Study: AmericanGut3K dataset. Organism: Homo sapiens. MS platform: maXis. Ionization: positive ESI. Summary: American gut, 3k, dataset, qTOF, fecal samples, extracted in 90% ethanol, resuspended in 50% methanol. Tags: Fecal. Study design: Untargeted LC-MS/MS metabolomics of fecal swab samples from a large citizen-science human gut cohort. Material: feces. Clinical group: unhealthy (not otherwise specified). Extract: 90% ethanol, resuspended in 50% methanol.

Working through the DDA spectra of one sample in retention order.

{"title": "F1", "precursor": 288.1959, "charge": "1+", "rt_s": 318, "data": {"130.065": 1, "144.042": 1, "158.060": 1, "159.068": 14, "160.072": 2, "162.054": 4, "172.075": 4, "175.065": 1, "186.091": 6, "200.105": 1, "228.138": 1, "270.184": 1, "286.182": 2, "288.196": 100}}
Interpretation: The ion is C18H26NO2+. Likely class: Quinolines and derivatives. Estimated probability 1.00.
Peaks: m/z 130.065 C9H8N+; m/z 158.060 C10H8NO+; m/z 159.068 C10H9NO+•; m/z 172.075 C11H10NO+; m/z 186.091 C12H12NO+; m/z 228.138 C15H18NO+ (C3H8O lost); m/z 270.184 C18H24NO+ (H2O lost); m/z 288.196 precursor

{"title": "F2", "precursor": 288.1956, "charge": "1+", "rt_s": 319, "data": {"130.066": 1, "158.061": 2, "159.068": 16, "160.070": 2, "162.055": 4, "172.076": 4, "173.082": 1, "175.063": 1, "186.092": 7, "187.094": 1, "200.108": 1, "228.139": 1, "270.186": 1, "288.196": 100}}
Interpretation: Level 3: related to the [M+H]+ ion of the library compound, CCCCCCCCCc1c(C)c(O)c2ccccc2[n+]1[O-], with -CH2 (-14.0157 Da). That gives C18H25NO2 ([M+H]+). Suggests one CH2 fewer (demethylated form or lower homolog). The link is tentative.
Peaks: m/z 130.066 C9H8N+; m/z 159.068 C10H9NO+•; m/z 162.055 C9H8NO2+; m/z 172.076 C11H10NO+; m/z 186.092 C12H12NO+; m/z 228.139 C15H18NO+ (C3H8O lost); m/z 270.186 C18H24NO+ (H2O lost); m/z 288.196 precursor

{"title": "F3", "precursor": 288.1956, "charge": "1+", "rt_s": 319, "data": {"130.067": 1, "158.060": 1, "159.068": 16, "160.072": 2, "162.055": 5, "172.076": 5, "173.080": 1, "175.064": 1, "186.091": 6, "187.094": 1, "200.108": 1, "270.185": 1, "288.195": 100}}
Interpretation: The ion is C18H26NO2+. Likely class: Quinolines and derivatives. Estimated probability 1.00.
Peaks: m/z 158.060 C10H8NO+; m/z 159.068 C10H9NO+•; m/z 162.055 C9H8NO2+; m/z 172.076 C11H10NO+; m/z 186.091 C12H12NO+; m/z 270.185 C18H24NO+ (H2O lost); m/z 288.195 precursor

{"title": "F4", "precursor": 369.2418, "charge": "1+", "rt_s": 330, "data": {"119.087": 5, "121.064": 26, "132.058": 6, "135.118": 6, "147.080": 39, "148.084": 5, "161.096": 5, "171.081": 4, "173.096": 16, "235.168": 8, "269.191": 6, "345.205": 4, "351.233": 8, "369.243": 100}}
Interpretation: The ion is C24H33O3+. Likely class: Steroids and steroid derivatives. Estimated probability 1.00.
Peaks: m/z 121.064 C8H9O+; m/z 135.118 C10H15+; m/z 147.080 C10H11O+; m/z 161.096 C11H13O+; m/z 173.096 C12H13O+; m/z 235.168 C15H23O2+; m/z 351.233 C24H31O2+ (H2O lost); m/z 369.243 precursor
Ranked candidates: 3-Oxochola-1,4,6-trien-24-oic acid, CC(CCC(=O)O)C1CCC2C3C=CC4=CC(=O)C=CC4(C)C3CCC12C as [M+H]+ (0.17); 7alpha-Hydroxy-3-oxochola-1,4-dien-24-oic Acid, CC(CCC(=O)O)C1CCC2C3C(O)CC4=CC(=O)C=CC4(C)C3CCC12C as [M+H-H2O]+ (0.12); none of these (0.71)

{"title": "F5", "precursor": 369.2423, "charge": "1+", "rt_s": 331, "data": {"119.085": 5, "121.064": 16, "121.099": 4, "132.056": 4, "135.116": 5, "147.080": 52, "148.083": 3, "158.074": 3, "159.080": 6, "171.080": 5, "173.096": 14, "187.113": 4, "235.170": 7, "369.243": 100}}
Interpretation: The ion is C24H33O3+. Estimated probability 1.00.
Peaks: m/z 119.085 C9H11+; m/z 121.064 C8H9O+; m/z 135.116 C10H15+; m/z 147.080 C10H11O+; m/z 159.080 C11H11O+; m/z 171.080 C12H11O+; m/z 173.096 C12H13O+; m/z 369.243 precursor
Ranked candidates: 3-Oxochola-1,4,6-trien-24-oic acid, CC(CCC(=O)O)C1CCC2C3C=CC4=CC(=O)C=CC4(C)C3CCC12C as [M+H]+ (0.17); 7alpha-Hydroxy-3-oxochola-1,4-dien-24-oic Acid, CC(CCC(=O)O)C1CCC2C3C(O)CC4=CC(=O)C=CC4(C)C3CCC12C as [M+H-H2O]+ (0.12); none of these (0.71)

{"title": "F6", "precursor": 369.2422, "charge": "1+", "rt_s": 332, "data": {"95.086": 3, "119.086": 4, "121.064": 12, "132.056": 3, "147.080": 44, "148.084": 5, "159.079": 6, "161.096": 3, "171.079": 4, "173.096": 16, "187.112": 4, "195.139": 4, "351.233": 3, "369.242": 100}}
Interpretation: The ion is C24H33O3+. Likely class: Steroids and steroid derivatives. Estimated probability 1.00.
Peaks: m/z 95.086 C7H11+; m/z 119.086 C9H11+; m/z 121.064 C8H9O+; m/z 147.080 C10H11O+; m/z 159.079 C11H11O+; m/z 161.096 C11H13O+; m/z 173.096 C12H13O+; m/z 187.112 C13H15O+; m/z 369.242 precursor
Ranked candidates: 3-Oxochola-1,4,6-trien-24-oic acid, CC(CCC(=O)O)C1CCC2C3C=CC4=CC(=O)C=CC4(C)C3CCC12C as [M+H]+ (0.17); 7alpha-Hydroxy-3-oxochola-1,4-dien-24-oic Acid, CC(CCC(=O)O)C1CCC2C3C(O)CC4=CC(=O)C=CC4(C)C3CCC12C as [M+H-H2O]+ (0.12); none of these (0.71)

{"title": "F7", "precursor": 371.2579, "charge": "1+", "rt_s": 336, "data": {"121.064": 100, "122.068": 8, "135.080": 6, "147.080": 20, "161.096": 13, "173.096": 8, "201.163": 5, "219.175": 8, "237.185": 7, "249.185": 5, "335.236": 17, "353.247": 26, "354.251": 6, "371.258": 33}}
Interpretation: The ion is C24H35O3+. Estimated probability 1.00.
Peaks: m/z 121.064 C8H9O+; m/z 135.080 C9H11O+; m/z 147.080 C10H11O+; m/z 161.096 C11H13O+; m/z 173.096 C12H13O+; m/z 201.163 C15H21+; m/z 219.175 C15H23O+; m/z 237.185 C15H25O2+; m/z 249.185 C16H25O2+; m/z 335.236 C24H31O+ (2 H2O lost); m/z 353.247 C24H33O2+ (H2O lost); m/z 371.258 precursor

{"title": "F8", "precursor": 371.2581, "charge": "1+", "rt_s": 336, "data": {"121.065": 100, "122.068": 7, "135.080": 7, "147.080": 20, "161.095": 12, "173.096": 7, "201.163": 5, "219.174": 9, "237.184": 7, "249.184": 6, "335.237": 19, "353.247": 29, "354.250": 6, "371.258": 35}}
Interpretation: The ion is C24H35O3+. Likely class: Steroids and steroid derivatives. Estimated probability 1.00.
Peaks: m/z 121.065 C8H9O+; m/z 135.080 C9H11O+; m/z 147.080 C10H11O+; m/z 161.095 C11H13O+; m/z 173.096 C12H13O+; m/z 201.163 C15H21+; m/z 219.174 C15H23O+; m/z 237.184 C15H25O2+; m/z 249.184 C16H25O2+; m/z 335.237 C24H31O+ (2 H2O lost); m/z 353.247 C24H33O2+ (H2O lost); m/z 371.258 precursor

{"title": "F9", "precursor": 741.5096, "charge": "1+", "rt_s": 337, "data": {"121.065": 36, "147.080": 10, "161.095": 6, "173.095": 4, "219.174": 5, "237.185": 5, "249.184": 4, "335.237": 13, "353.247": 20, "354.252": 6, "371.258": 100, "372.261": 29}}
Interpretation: The ion is C48H69O6+. Estimated probability 0.99.
Peaks: m/z 121.065 C8H9O+; m/z 147.080 C10H11O+; m/z 161.095 C11H13O+; m/z 173.095 C12H13O+; m/z 219.174 C15H23O+; m/z 237.185 C15H25O2+; m/z 249.184 C16H25O2+; m/z 335.237 C24H31O+; m/z 353.247 C24H33O2+; m/z 371.258 C24H35O3+

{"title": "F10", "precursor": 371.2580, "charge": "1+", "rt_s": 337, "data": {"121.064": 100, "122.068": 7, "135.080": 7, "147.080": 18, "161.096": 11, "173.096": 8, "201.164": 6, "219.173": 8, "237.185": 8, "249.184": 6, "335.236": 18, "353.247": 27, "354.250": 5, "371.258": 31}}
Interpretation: The ion is C24H35O3+. Likely class: Steroids and steroid derivatives. Estimated probability 1.00.
Peaks: m/z 121.064 C8H9O+; m/z 135.080 C9H11O+; m/z 147.080 C10H11O+; m/z 161.096 C11H13O+; m/z 173.096 C12H13O+; m/z 201.164 C15H21+; m/z 219.173 C15H23O+; m/z 237.185 C15H25O2+; m/z 249.184 C16H25O2+; m/z 335.236 C24H31O+ (2 H2O lost); m/z 353.247 C24H33O2+ (H2O lost); m/z 371.258 precursor

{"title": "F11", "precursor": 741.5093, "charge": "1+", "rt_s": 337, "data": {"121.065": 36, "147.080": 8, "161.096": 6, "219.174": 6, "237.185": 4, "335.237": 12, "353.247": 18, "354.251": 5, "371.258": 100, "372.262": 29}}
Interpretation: The ion is C48H69O6+. Likely class: Steroids and steroid derivatives. Estimated probability 0.99.
Peaks: m/z 121.065 C8H9O+; m/z 147.080 C10H11O+; m/z 161.096 C11H13O+; m/z 219.174 C15H23O+; m/z 237.185 C15H25O2+; m/z 335.237 C24H31O+; m/z 353.247 C24H33O2+; m/z 371.258 C24H35O3+

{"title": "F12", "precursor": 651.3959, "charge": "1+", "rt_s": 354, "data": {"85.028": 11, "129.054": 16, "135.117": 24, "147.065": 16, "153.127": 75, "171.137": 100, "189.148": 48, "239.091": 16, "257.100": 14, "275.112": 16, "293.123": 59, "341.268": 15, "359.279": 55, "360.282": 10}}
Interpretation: Likely formula C32H58O13 ([M+H]+, ion C32H59O13+). Likely class: Fatty Acyls. Estimated probability 0.99.
Peaks: m/z 85.028 C4H5O2+; m/z 129.054 C6H9O3+; m/z 135.117 C10H15+; m/z 147.065 C6H11O4+; m/z 153.127 C10H17O+; m/z 171.137 C10H19O2+; m/z 189.148 C10H21O3+; m/z 239.091 C12H15O5+; m/z 257.100 C12H17O6+; m/z 275.112 C12H19O7+; m/z 293.123 C12H21O8+; m/z 341.268 C20H37O4+; m/z 359.279 C20H39O5+
Ranked candidates for C32H58O13 [M+H]+: Rha-Rha-C10-C10, CCCCCCCC(CC(=O)O)OC(=O)CC(CCCCCCC)OC1OC(C)C(O)C(O)C1OC1OC(C)C(O)C(O)C1O (0.49); CCCCCCCC(CC(=O)O)OC(=O)CC(CCCCCCC)OC1OC(C)C(O)C(OC2OC(C)C(O)C(O)C2O)C1O (0.08); none of these (0.43)

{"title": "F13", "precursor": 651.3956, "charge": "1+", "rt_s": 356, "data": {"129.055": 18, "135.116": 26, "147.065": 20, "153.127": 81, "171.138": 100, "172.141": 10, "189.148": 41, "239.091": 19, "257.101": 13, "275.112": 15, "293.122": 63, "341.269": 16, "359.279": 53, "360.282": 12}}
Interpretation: Likely formula C32H58O13 ([M+H]+, ion C32H59O13+). Likely class: Fatty Acyls. Estimated probability 0.99.
Peaks: m/z 129.055 C6H9O3+; m/z 135.116 C10H15+; m/z 147.065 C6H11O4+; m/z 153.127 C10H17O+; m/z 171.138 C10H19O2+; m/z 189.148 C10H21O3+; m/z 239.091 C12H15O5+; m/z 257.101 C12H17O6+; m/z 275.112 C12H19O7+; m/z 293.122 C12H21O8+; m/z 341.269 C20H37O4+; m/z 359.279 C20H39O5+
Ranked candidates for C32H58O13 [M+H]+: Rha-Rha-C10-C10, CCCCCCCC(CC(=O)O)OC(=O)CC(CCCCCCC)OC1OC(C)C(O)C(O)C1OC1OC(C)C(O)C(O)C1O (0.49); CCCCCCCC(CC(=O)O)OC(=O)CC(CCCCCCC)OC1OC(C)C(O)C(OC2OC(C)C(O)C(O)C2O)C1O (0.08); none of these (0.43)

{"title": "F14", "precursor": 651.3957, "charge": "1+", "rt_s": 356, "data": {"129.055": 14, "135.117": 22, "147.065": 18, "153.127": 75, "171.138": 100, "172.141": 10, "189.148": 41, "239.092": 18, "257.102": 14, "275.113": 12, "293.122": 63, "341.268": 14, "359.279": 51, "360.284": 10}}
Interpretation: Likely formula C32H58O13 ([M+H]+, ion C32H59O13+). Likely class: Fatty Acyls. Estimated probability 0.99.
Peaks: m/z 129.055 C6H9O3+; m/z 135.117 C10H15+; m/z 147.065 C6H11O4+; m/z 153.127 C10H17O+; m/z 171.138 C10H19O2+; m/z 189.148 C10H21O3+; m/z 257.102 C12H17O6+; m/z 275.113 C12H19O7+; m/z 293.122 C12H21O8+; m/z 341.268 C20H37O4+; m/z 359.279 C20H39O5+
Ranked candidates for C32H58O13 [M+H]+: Rha-Rha-C10-C10, CCCCCCCC(CC(=O)O)OC(=O)CC(CCCCCCC)OC1OC(C)C(O)C(O)C1OC1OC(C)C(O)C(O)C1O (0.49); CCCCCCCC(CC(=O)O)OC(=O)CC(CCCCCCC)OC1OC(C)C(O)C(OC2OC(C)C(O)C(O)C2O)C1O (0.08); none of these (0.43)

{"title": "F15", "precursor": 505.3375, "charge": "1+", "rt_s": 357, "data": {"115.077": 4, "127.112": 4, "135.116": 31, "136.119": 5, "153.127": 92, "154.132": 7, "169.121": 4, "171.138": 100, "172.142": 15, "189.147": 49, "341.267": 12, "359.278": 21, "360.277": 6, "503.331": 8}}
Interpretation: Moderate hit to Rha-C10-C10, C1(O)C(OC(CCCCCCC)CC(=O)OC(CCCCCCC)CC(=O)O)OC(C)C(O)C1O; C26H48O9 as [M+H]+. The formula is firmer than the structure. Compound class: Fatty Acyls.
Peaks: m/z 135.116 C10H15+; m/z 153.127 C10H17O+; m/z 171.138 C10H19O2+; m/z 189.147 C10H21O3+; m/z 341.267 C20H37O4+; m/z 359.278 C20H39O5+

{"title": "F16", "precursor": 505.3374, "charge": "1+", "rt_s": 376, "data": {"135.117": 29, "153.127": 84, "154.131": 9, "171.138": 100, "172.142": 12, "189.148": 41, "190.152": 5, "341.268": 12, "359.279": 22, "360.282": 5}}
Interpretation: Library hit: Rha-C10-C10; C26H48O9; [M+H]+; CCCCCCCC(CC(=O)O)OC(=O)CC(CCCCCCC)OC1OC(C)C(O)C(O)C1O. Stereochemistry is not determined. Compound class: Fatty Acyls.
Peaks: m/z 135.117 C10H15+; m/z 153.127 C10H17O+; m/z 171.138 C10H19O2+; m/z 189.148 C10H21O3+; m/z 341.268 C20H37O4+; m/z 359.279 C20H39O5+

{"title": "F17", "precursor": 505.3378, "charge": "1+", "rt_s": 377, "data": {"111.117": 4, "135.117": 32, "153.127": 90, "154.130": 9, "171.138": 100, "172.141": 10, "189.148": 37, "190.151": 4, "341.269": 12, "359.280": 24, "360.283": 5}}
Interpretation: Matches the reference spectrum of Rha-C10-C10. Formula C26H48O9, ion [M+H]+, structure C(CCCC)CCC(CC(=O)O)OC(=O)CC(CCCCCCC)OC1OC(C)C(O)C(O)C1O. A positional isomer or stereoisomer could give the same spectrum.
Peaks: m/z 111.117 C8H15+; m/z 135.117 C10H15+; m/z 153.127 C10H17O+; m/z 171.138 C10H19O2+; m/z 189.148 C10H21O3+; m/z 341.269 C20H37O4+; m/z 359.280 C20H39O5+

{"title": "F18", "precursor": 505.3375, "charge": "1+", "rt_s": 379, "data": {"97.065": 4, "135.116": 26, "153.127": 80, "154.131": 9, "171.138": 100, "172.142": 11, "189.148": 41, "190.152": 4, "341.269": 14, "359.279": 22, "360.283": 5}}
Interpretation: C26H48O9, seen as [M+H]+. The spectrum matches Rha-C10-C10, CCCCCCCC(CC(=O)O)OC(=O)CC(CCCCCCC)OC1OC(C)C(O)C(O)C1O (MSI level 2). Isomers are not excluded.
Peaks: m/z 97.065 C6H9O+; m/z 135.116 C10H15+; m/z 153.127 C10H17O+; m/z 171.138 C10H19O2+; m/z 189.148 C10H21O3+; m/z 341.269 C20H37O4+; m/z 359.279 C20H39O5+

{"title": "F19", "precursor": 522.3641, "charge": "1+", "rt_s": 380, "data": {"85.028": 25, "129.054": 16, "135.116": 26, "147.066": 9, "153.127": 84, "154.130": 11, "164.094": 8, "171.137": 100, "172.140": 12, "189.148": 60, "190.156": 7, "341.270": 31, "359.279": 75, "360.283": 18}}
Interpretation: The ion is C26H52NO9+. Estimated probability 1.00.
Peaks: m/z 85.028 C4H5O2+; m/z 129.054 C6H9O3+; m/z 135.116 C10H15+; m/z 147.066 C6H11O4+; m/z 153.127 C10H17O+; m/z 171.137 C10H19O2+; m/z 189.148 C10H21O3+; m/z 341.270 C23H35NO+•; m/z 359.279 C20H39O5+

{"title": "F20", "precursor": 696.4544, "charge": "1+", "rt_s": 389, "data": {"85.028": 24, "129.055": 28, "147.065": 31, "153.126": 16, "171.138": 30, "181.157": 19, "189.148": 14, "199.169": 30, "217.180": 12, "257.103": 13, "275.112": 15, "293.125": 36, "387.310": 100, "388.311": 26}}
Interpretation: The ion is C34H66NO13+. Likely class: Fatty Acyls. Estimated probability 0.96.
Peaks: m/z 85.028 C4H5O2+; m/z 129.055 C6H9O3+; m/z 147.065 C6H11O4+; m/z 153.126 C10H17O+; m/z 171.138 C10H19O2+; m/z 189.148 C10H21O3+; m/z 199.169 C12H23O2+; m/z 217.180 C12H25O3+; m/z 257.103 C15H15NO3+•; m/z 275.112 C12H19O7+; m/z 293.125 C15H19NO5+•; m/z 387.310 C22H43O5+

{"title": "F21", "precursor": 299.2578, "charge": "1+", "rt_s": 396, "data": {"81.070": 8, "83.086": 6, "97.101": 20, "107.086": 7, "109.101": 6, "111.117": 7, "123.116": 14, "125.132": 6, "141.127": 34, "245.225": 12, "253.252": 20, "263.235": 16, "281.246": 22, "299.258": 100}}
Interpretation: The ion is C18H35O3+. Likely class: Fatty Acyls. Estimated probability 1.00.
Peaks: m/z 81.070 C6H9+; m/z 83.086 C6H11+; m/z 97.101 C7H13+; m/z 107.086 C8H11+; m/z 109.101 C8H13+; m/z 111.117 C8H15+; m/z 123.116 C9H15+; m/z 125.132 C9H17+; m/z 141.127 C9H17O+; m/z 245.225 C18H29+ (3 H2O lost); m/z 253.252 C17H33O+ (CH2O2 lost); m/z 281.246 C18H33O2+ (H2O lost); m/z 299.258 precursor

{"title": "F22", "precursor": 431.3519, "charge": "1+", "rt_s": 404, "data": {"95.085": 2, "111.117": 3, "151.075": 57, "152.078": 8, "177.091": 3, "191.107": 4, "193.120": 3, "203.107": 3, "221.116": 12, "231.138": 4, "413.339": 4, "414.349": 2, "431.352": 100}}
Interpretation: The ion is C28H47O3+. Likely class: Prenol lipids. Estimated probability 1.00.
Peaks: m/z 95.085 C7H11+; m/z 111.117 C8H15+; m/z 151.075 C9H11O2+; m/z 177.091 C11H13O2+; m/z 191.107 C12H15O2+; m/z 203.107 C13H15O2+; m/z 221.116 C13H17O3+; m/z 231.138 C15H19O2+; m/z 413.339 C28H45O2+ (H2O lost); m/z 431.352 precursor

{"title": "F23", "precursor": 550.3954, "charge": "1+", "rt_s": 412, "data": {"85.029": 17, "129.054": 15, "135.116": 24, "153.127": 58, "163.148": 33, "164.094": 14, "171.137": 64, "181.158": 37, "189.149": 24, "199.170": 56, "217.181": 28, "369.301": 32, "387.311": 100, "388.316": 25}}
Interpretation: The ion is C28H56NO9+. Likely class: Fatty Acyls. Estimated probability 0.98.
Peaks: m/z 85.029 C4H5O2+; m/z 129.054 C6H9O3+; m/z 135.116 C10H15+; m/z 153.127 C10H17O+; m/z 163.148 C12H19+; m/z 171.137 C10H19O2+; m/z 181.158 C12H21O+; m/z 189.149 C10H21O3+; m/z 217.181 C15H23N+•; m/z 369.301 C22H41O4+; m/z 387.311 C22H43O5+

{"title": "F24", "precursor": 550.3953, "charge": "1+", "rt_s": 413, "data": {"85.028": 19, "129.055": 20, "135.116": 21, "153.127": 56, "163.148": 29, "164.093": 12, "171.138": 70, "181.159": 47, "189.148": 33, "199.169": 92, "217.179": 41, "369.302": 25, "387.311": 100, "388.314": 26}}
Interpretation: The ion is C28H56NO9+. Likely class: Fatty Acyls. Estimated probability 0.98.
Peaks: m/z 85.028 C4H5O2+; m/z 129.055 C6H9O3+; m/z 135.116 C10H15+; m/z 153.127 C10H17O+; m/z 163.148 C12H19+; m/z 171.138 C10H19O2+; m/z 181.159 C12H21O+; m/z 189.148 C10H21O3+; m/z 199.169 C12H23O2+; m/z 217.179 C12H25O3+; m/z 369.302 C25H39NO+•; m/z 387.311 C22H43O5+

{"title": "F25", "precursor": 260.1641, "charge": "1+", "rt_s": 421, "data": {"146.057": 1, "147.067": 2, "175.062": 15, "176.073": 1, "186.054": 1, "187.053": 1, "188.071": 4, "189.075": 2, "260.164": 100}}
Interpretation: C16H21NO2, seen as [M+H]+. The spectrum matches 2-heptyl-3-hydroxy-4(1H)-Quinolone, Oc1c(CCCCCCC)[nH]c2ccccc2c1=O (MSI level 2). Belongs to Quinolines and derivatives.
Peaks: m/z 147.067 C9H9NO+•; m/z 175.062 C10H9NO2+•; m/z 188.071 C11H10NO2+ (piece *CCc1[nH]c2ccccc2c(=O)c1O); m/z 260.164 precursor

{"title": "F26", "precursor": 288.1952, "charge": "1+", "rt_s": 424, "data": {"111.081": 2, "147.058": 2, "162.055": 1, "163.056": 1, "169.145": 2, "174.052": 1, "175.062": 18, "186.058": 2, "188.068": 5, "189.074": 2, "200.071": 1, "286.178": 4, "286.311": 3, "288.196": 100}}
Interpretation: The ion is C18H26NO2+. Likely class: Quinolines and derivatives. Estimated probability 0.98.
Peaks: m/z 162.055 C9H8NO2+; m/z 175.062 C10H9NO2+•; m/z 288.196 precursor

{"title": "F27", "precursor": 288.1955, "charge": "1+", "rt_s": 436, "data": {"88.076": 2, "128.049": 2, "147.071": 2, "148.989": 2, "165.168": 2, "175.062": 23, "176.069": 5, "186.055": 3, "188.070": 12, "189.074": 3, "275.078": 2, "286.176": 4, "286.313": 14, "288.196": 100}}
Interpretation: The ion is C18H26NO2+. Likely class: Quinolines and derivatives. Estimated probability 0.99.
Peaks: m/z 88.076 C4H10NO+; m/z 128.049 C9H6N+; m/z 175.062 C10H9NO2+•; m/z 188.070 C11H10NO2+; m/z 288.196 precursor

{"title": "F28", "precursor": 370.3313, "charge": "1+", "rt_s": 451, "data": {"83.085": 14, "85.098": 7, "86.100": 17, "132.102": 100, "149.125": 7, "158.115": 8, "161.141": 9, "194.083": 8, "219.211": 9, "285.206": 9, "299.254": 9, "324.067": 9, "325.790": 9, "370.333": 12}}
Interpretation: The ion is C22H44NO3+. Estimated probability 1.00.
Peaks: m/z 83.085 C6H11+; m/z 132.102 C6H14NO2+; m/z 370.333 precursor

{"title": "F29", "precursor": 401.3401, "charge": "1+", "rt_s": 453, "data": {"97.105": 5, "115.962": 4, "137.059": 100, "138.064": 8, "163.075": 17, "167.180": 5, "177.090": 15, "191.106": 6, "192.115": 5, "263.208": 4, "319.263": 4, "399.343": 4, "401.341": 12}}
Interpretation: The ion is C27H45O2+. Likely class: Prenol lipids. Estimated probability 0.99.
Peaks: m/z 137.059 C8H9O2+; m/z 163.075 C10H11O2+; m/z 177.090 C11H13O2+; m/z 191.106 C12H15O2+; m/z 319.263 C21H35O2+ (C6H10 lost); m/z 401.341 precursor
Ranked candidates for C27H44O2 [M+H]+: CC(=CCCC1(C)CCc2cc(O)cc(C)c2O1)CCCC(C)CCCC(C)C (0.30); none of these (0.70)

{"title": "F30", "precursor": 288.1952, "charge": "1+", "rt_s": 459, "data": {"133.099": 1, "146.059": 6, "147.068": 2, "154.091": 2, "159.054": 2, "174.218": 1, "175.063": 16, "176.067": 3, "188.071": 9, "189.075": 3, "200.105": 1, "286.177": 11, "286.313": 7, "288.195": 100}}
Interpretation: The ion is C18H26NO2+. Likely class: Quinolines and derivatives. Estimated probability 0.98.
Peaks: m/z 146.059 C9H8NO+; m/z 147.068 C9H9NO+•; m/z 175.063 C10H9NO2+•; m/z 188.071 C11H10NO2+; m/z 288.195 precursor
